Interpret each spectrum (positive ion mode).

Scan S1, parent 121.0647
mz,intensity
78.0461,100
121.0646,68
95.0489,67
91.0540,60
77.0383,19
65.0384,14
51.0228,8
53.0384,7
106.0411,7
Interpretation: The ion is C8H9O+. May be an in-source fragment. RT = 492 s.
Peaks:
m/z 51.0228 C4H3+
m/z 53.0384 C4H5+
m/z 65.0384 C5H5+
m/z 77.0383 C6H5+
m/z 78.0461 C6H6+•
m/z 91.0540 C7H7+
m/z 95.0489 C6H7O+
m/z 121.0646 C8H9O+ precursor

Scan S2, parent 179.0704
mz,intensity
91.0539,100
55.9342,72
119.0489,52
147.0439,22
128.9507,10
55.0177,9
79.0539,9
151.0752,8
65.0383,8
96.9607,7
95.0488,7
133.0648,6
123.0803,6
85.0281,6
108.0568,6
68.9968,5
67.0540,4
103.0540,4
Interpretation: The ion is C10H11O3+. RT = 505 s.
Peaks:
m/z 55.0177 C3H3O+
m/z 65.0383 C5H5+
m/z 67.0540 C5H7+
m/z 68.9968 C3HO2+
m/z 79.0539 C6H7+
m/z 85.0281 C4H5O2+
m/z 91.0539 C7H7+
m/z 95.0488 C6H7O+
m/z 103.0540 C8H7+
m/z 119.0489 C8H7O+
m/z 123.0803 C8H11O+
m/z 133.0648 C9H9O+
m/z 147.0439 C9H7O2+
m/z 151.0752 C9H11O2+
Possible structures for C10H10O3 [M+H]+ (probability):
Coniferyl aldehyde, COc1cc(C=CC=O)ccc1O 0.06
CC=CC1=CC(=O)C(OC)=CC1=O (in silico) 0.05
not listed 0.89

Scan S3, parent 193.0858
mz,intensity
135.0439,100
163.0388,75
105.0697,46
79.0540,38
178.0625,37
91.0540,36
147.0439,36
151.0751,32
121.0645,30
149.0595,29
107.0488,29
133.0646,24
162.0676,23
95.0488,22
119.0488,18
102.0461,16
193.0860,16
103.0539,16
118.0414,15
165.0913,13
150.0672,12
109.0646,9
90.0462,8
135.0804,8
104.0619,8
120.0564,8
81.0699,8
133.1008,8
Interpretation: The ion is C11H13O3+. RT = 493 s.
Peaks:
m/z 79.0540 C6H7+
m/z 81.0699 C6H9+
m/z 91.0540 C7H7+
m/z 95.0488 C6H7O+
m/z 102.0461 C8H6+•
m/z 103.0539 C8H7+
m/z 105.0697 C8H9+
m/z 107.0488 C7H7O+
m/z 109.0646 C7H9O+
m/z 118.0414 C8H6O+•
m/z 119.0488 C8H7O+
m/z 121.0645 C8H9O+
m/z 133.0646 C9H9O+
m/z 135.0439 C8H7O2+
m/z 135.0804 C9H11O+
m/z 147.0439 C9H7O2+
m/z 149.0595 C9H9O2+
m/z 150.0672 C9H10O2+•
m/z 151.0751 C9H11O2+
m/z 162.0676 C10H10O2+•
m/z 163.0388 C9H7O3+
m/z 165.0913 C10H13O2+
m/z 178.0625 C10H10O3+•
m/z 193.0860 C11H13O3+ precursor

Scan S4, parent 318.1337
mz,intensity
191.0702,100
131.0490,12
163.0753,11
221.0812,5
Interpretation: The ion is C17H20NO5+. RT = 504 s.
Peaks:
m/z 131.0490 C9H7O+
m/z 163.0753 C10H11O2+
m/z 191.0702 C11H11O3+
m/z 221.0812 C12H13O4+

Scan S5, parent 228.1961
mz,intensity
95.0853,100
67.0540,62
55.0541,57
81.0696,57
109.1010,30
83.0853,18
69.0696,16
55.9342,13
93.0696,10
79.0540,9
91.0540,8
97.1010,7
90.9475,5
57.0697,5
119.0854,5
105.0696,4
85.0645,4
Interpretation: The ion is C13H26NO2+. RT = 505 s.
Peaks:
m/z 55.0541 C4H7+
m/z 57.0697 C4H9+
m/z 67.0540 C5H7+
m/z 69.0696 C5H9+
m/z 79.0540 C6H7+
m/z 81.0696 C6H9+
m/z 83.0853 C6H11+
m/z 85.0645 C5H9O+
m/z 91.0540 C7H7+
m/z 93.0696 C7H9+
m/z 95.0853 C7H11+
m/z 97.1010 C7H13+
m/z 105.0696 C8H9+
m/z 109.1010 C8H13+
m/z 119.0854 C9H11+

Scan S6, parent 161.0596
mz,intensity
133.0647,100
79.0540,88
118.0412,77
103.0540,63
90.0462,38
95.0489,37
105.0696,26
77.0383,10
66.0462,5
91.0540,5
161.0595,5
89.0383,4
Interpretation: The ion is C10H9O2+. May be an in-source fragment. RT = 501 s.
Peaks:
m/z 77.0383 C6H5+
m/z 79.0540 C6H7+
m/z 89.0383 C7H5+
m/z 90.0462 C7H6+•
m/z 91.0540 C7H7+
m/z 95.0489 C6H7O+
m/z 103.0540 C8H7+
m/z 105.0696 C8H9+
m/z 118.0412 C8H6O+•
m/z 133.0647 C9H9O+
m/z 161.0595 C10H9O2+ precursor

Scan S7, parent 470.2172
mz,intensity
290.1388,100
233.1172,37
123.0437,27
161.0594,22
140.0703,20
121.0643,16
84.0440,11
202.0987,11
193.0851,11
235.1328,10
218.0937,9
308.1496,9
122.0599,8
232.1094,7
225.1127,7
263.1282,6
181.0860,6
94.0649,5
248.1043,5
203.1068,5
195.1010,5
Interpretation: Best ion formula, uncertain: C26H32NO7+. RT = 507 s.
Peaks:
m/z 84.0440 C4H6NO+
m/z 94.0649 C6H8N+
m/z 121.0643 C8H9O+
m/z 122.0599 C7H8NO+
m/z 123.0437 C7H7O2+
m/z 140.0703 C7H10NO2+
m/z 161.0594 C10H9O2+
m/z 181.0860 C10H13O3+
m/z 193.0851 C11H13O3+
m/z 195.1010 C11H15O3+
m/z 202.0987 C13H14O2+•
m/z 203.1068 C13H15O2+
m/z 225.1127 C12H17O4+
m/z 233.1172 C14H17O3+
m/z 235.1328 C14H19O3+
m/z 263.1282 C15H19O4+
m/z 290.1388 C16H20NO4+
m/z 308.1496 C16H22NO5+

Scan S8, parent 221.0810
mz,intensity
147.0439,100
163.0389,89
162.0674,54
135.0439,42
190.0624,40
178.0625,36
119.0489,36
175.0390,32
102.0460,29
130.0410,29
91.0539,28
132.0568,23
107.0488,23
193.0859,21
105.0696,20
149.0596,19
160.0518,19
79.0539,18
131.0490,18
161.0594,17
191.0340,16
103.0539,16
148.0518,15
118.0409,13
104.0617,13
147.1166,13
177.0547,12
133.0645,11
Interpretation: The ion is C12H13O4+. Class: Cinnamic acids and derivatives. RT = 508 s.
Peaks:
m/z 79.0539 C6H7+
m/z 91.0539 C7H7+
m/z 102.0460 C8H6+•
m/z 103.0539 C8H7+
m/z 104.0617 C8H8+•
m/z 105.0696 C8H9+
m/z 107.0488 C7H7O+
m/z 118.0409 C8H6O+•
m/z 119.0489 C8H7O+
m/z 130.0410 C9H6O+•
m/z 131.0490 C9H7O+
m/z 132.0568 C9H8O+•
m/z 133.0645 C9H9O+
m/z 135.0439 C8H7O2+
m/z 147.0439 C9H7O2+
m/z 148.0518 C9H8O2+•
m/z 149.0596 C9H9O2+
m/z 160.0518 C10H8O2+•
m/z 161.0594 C10H9O2+
m/z 162.0674 C10H10O2+•
m/z 163.0389 C9H7O3+
m/z 175.0390 C10H7O3+
m/z 177.0547 C10H9O3+
m/z 178.0625 C10H10O3+•
m/z 190.0624 C11H10O3+•
m/z 191.0340 C10H7O4+
m/z 193.0859 C11H13O3+

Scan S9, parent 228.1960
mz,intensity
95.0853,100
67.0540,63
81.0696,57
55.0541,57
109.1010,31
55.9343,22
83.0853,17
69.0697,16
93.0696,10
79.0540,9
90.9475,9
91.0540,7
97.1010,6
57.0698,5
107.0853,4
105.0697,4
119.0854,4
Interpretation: The ion is C13H26NO2+. RT = 502 s.
Peaks:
m/z 55.0541 C4H7+
m/z 57.0698 C4H9+
m/z 67.0540 C5H7+
m/z 69.0697 C5H9+
m/z 79.0540 C6H7+
m/z 81.0696 C6H9+
m/z 83.0853 C6H11+
m/z 91.0540 C7H7+
m/z 93.0696 C7H9+
m/z 95.0853 C7H11+
m/z 97.1010 C7H13+
m/z 105.0697 C8H9+
m/z 107.0853 C8H11+
m/z 109.1010 C8H13+
m/z 119.0854 C9H11+

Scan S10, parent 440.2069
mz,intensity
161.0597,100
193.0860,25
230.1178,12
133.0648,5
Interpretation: The ion is C25H30NO6+. RT = 513 s.
Peaks:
m/z 133.0648 C9H9O+
m/z 161.0597 C10H9O2+
m/z 193.0860 C11H13O3+
m/z 230.1178 C14H16NO2+

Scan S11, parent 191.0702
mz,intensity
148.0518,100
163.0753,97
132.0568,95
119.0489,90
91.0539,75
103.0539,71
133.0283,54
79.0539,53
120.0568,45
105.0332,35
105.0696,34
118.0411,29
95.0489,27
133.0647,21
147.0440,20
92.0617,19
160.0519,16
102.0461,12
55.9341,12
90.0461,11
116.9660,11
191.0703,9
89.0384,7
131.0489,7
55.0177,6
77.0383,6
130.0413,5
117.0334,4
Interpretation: The ion is C11H11O3+. Class: Cinnamic acids and derivatives. RT = 504 s.
Peaks:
m/z 55.0177 C3H3O+
m/z 77.0383 C6H5+
m/z 79.0539 C6H7+
m/z 89.0384 C7H5+
m/z 90.0461 C7H6+•
m/z 91.0539 C7H7+
m/z 92.0617 C7H8+•
m/z 95.0489 C6H7O+
m/z 102.0461 C8H6+•
m/z 103.0539 C8H7+
m/z 105.0332 C7H5O+
m/z 105.0696 C8H9+
m/z 117.0334 C8H5O+
m/z 118.0411 C8H6O+•
m/z 119.0489 C8H7O+
m/z 120.0568 C8H8O+•
m/z 131.0489 C9H7O+
m/z 132.0568 C9H8O+•
m/z 133.0283 C8H5O2+
m/z 133.0647 C9H9O+
m/z 147.0440 C9H7O2+
m/z 148.0518 C9H8O2+•
m/z 160.0519 C10H8O2+•
m/z 163.0753 C10H11O2+
m/z 191.0703 C11H11O3+ precursor

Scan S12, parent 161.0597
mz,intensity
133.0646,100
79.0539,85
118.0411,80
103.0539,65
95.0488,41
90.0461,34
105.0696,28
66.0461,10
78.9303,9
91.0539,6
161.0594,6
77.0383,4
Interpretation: The ion is C10H9O2+. Class: Cinnamic acids and derivatives. May be an in-source fragment. RT = 498 s.
Peaks:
m/z 77.0383 C6H5+
m/z 79.0539 C6H7+
m/z 90.0461 C7H6+•
m/z 91.0539 C7H7+
m/z 95.0488 C6H7O+
m/z 103.0539 C8H7+
m/z 105.0696 C8H9+
m/z 118.0411 C8H6O+•
m/z 133.0646 C9H9O+
m/z 161.0594 C10H9O2+ precursor

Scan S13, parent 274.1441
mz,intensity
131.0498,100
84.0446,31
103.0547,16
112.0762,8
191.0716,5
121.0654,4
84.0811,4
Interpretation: C16H20NO3+; most likely C16H19NO3 as [M+H]+. No structure assigned. RT = 504 s.
Peaks:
m/z 84.0446 C4H6NO+
m/z 84.0811 C5H10N+
m/z 103.0547 C8H7+
m/z 112.0762 C6H10NO+
m/z 121.0654 C8H9O+
m/z 131.0498 C9H7O+

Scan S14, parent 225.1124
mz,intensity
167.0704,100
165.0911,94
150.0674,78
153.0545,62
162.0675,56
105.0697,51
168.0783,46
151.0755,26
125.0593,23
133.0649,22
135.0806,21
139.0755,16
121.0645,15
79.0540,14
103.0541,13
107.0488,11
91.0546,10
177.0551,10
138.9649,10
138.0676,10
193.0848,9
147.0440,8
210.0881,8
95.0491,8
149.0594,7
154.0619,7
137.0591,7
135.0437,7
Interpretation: The ion is C12H17O4+. RT = 514 s.
Peaks:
m/z 79.0540 C6H7+
m/z 91.0546 C7H7+
m/z 95.0491 C6H7O+
m/z 103.0541 C8H7+
m/z 105.0697 C8H9+
m/z 107.0488 C7H7O+
m/z 121.0645 C8H9O+
m/z 125.0593 C7H9O2+
m/z 133.0649 C9H9O+
m/z 135.0437 C8H7O2+
m/z 135.0806 C9H11O+
m/z 137.0591 C8H9O2+
m/z 139.0755 C8H11O2+
m/z 147.0440 C9H7O2+
m/z 149.0594 C9H9O2+
m/z 150.0674 C9H10O2+•
m/z 151.0755 C9H11O2+
m/z 153.0545 C8H9O3+
m/z 162.0675 C10H10O2+•
m/z 165.0911 C10H13O2+
m/z 167.0704 C9H11O3+
m/z 168.0783 C9H12O3+•
m/z 177.0551 C10H9O3+
m/z 193.0848 C11H13O3+

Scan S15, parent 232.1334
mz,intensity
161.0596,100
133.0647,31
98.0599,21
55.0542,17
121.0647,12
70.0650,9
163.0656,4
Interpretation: C14H18NO2+; most likely C14H17NO2 as [M+H]+. No structure assigned. Class: Cinnamic acids and derivatives. RT = 506 s.
Peaks:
m/z 55.0542 C4H7+
m/z 70.0650 C4H8N+
m/z 98.0599 C5H8NO+
m/z 121.0647 C8H9O+
m/z 133.0647 C9H9O+
m/z 161.0596 C10H9O2+
Possible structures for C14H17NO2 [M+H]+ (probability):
Piperlotine A, COc1ccc(C=CC(=O)N2CCCC2)cc1 0.30
Pyrrolidine, 1-(m-methoxycinnamoyl)-, COc1cccc(C=CC(=O)N2CCCC2)c1 0.29
not listed 0.41

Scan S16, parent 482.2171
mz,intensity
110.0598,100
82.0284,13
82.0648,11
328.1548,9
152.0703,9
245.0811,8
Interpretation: Ion C27H32NO7+; neutral C27H31NO7, RDBE 13; structure open. RT = 512 s.
Peaks:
m/z 82.0284 C4H4NO+
m/z 82.0648 C5H8N+
m/z 110.0598 C6H8NO+
m/z 152.0703 C8H10NO2+
m/z 245.0811 C14H13O4+
m/z 328.1548 C19H22NO4+

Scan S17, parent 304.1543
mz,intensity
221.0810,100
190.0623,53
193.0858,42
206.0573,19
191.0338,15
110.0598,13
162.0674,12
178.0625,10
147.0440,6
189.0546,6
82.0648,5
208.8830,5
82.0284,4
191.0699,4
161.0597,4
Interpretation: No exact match. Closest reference: Cinoctramide, COc1cc(C=CC(=O)N2CCCCCCC2)cc(OC)c1OC ([M+H]+ 334.2013), shifted by -30.0470 (-C2H6). Formula C17H21NO4, [M+H]+. The formula is firmer than the structure. RT = 500 s.
Peaks:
m/z 82.0648 C5H8N+
m/z 110.0598 C6H8NO+
m/z 147.0440 C9H7O2+
m/z 161.0597 C10H9O2+
m/z 162.0674 C10H10O2+•
m/z 189.0546 C11H9O3+
m/z 190.0623 C11H10O3+•
m/z 191.0338 C10H7O4+
m/z 191.0699 C11H11O3+
m/z 193.0858 C11H13O3+
m/z 206.0573 C11H10O4+•
m/z 221.0810 C12H13O4+

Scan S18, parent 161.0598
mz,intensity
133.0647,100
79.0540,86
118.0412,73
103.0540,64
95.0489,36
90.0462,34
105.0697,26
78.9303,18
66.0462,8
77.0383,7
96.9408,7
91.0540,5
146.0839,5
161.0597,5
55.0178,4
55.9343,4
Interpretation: The ion is C10H9O2+. Class: Cinnamic acids and derivatives. May be an in-source fragment. RT = 509 s.
Peaks:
m/z 55.0178 C3H3O+
m/z 77.0383 C6H5+
m/z 79.0540 C6H7+
m/z 90.0462 C7H6+•
m/z 91.0540 C7H7+
m/z 95.0489 C6H7O+
m/z 103.0540 C8H7+
m/z 105.0697 C8H9+
m/z 118.0412 C8H6O+•
m/z 133.0647 C9H9O+
m/z 161.0597 C10H9O2+ precursor

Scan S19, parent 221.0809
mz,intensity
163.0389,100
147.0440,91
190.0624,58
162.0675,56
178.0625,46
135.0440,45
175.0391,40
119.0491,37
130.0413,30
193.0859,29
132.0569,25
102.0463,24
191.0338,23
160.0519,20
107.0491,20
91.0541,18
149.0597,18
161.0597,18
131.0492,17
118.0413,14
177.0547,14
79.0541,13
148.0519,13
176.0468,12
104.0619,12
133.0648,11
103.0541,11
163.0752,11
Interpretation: The ion is C12H13O4+. Class: Cinnamic acids and derivatives. May be an in-source fragment. RT = 494 s.
Peaks:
m/z 79.0541 C6H7+
m/z 91.0541 C7H7+
m/z 102.0463 C8H6+•
m/z 103.0541 C8H7+
m/z 104.0619 C8H8+•
m/z 107.0491 C7H7O+
m/z 118.0413 C8H6O+•
m/z 119.0491 C8H7O+
m/z 130.0413 C9H6O+•
m/z 131.0492 C9H7O+
m/z 132.0569 C9H8O+•
m/z 133.0648 C9H9O+
m/z 135.0440 C8H7O2+
m/z 147.0440 C9H7O2+
m/z 148.0519 C9H8O2+•
m/z 149.0597 C9H9O2+
m/z 160.0519 C10H8O2+•
m/z 161.0597 C10H9O2+
m/z 162.0675 C10H10O2+•
m/z 163.0389 C9H7O3+
m/z 163.0752 C10H11O2+
m/z 175.0391 C10H7O3+
m/z 176.0468 C10H8O3+•
m/z 177.0547 C10H9O3+
m/z 178.0625 C10H10O3+•
m/z 190.0624 C11H10O3+•
m/z 191.0338 C10H7O4+
m/z 193.0859 C11H13O3+

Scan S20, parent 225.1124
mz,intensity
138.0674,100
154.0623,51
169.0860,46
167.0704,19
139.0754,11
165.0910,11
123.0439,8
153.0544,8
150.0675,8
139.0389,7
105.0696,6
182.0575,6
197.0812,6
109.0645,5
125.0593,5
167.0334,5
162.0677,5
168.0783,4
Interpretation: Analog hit: 2,3,4-Trimethoxybenzaldehyde | COc1ccc(C=O)c(OC)c1OC | [M+H]+ | delta +28.0313 | +C2H4. So [M+H]+ of C12H16O4. The formula is firmer than the structure. RT = 502 s.
Peaks:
m/z 109.0645 C7H9O+
m/z 123.0439 C7H7O2+
m/z 125.0593 C7H9O2+
m/z 138.0674 C8H10O2+•
m/z 139.0389 C7H7O3+
m/z 139.0754 C8H11O2+
m/z 153.0544 C8H9O3+
m/z 154.0623 C8H10O3+•
m/z 165.0910 C10H13O2+
m/z 167.0334 C8H7O4+
m/z 167.0704 C9H11O3+
m/z 169.0860 C9H13O3+
m/z 197.0812 C10H13O4+

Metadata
Species: Piper
Mass spectrometer: Orbitrap ID-X
Preparation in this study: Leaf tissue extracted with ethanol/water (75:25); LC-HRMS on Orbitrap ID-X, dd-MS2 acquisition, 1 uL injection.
This injection: method: LC-HRMS Orbitrap ID-X, dd-MS2, 1 uL injection; material: leaf; extract: ethanol/water 75:25
Project: Piper Plants LC-HRMS Screening
Keywords: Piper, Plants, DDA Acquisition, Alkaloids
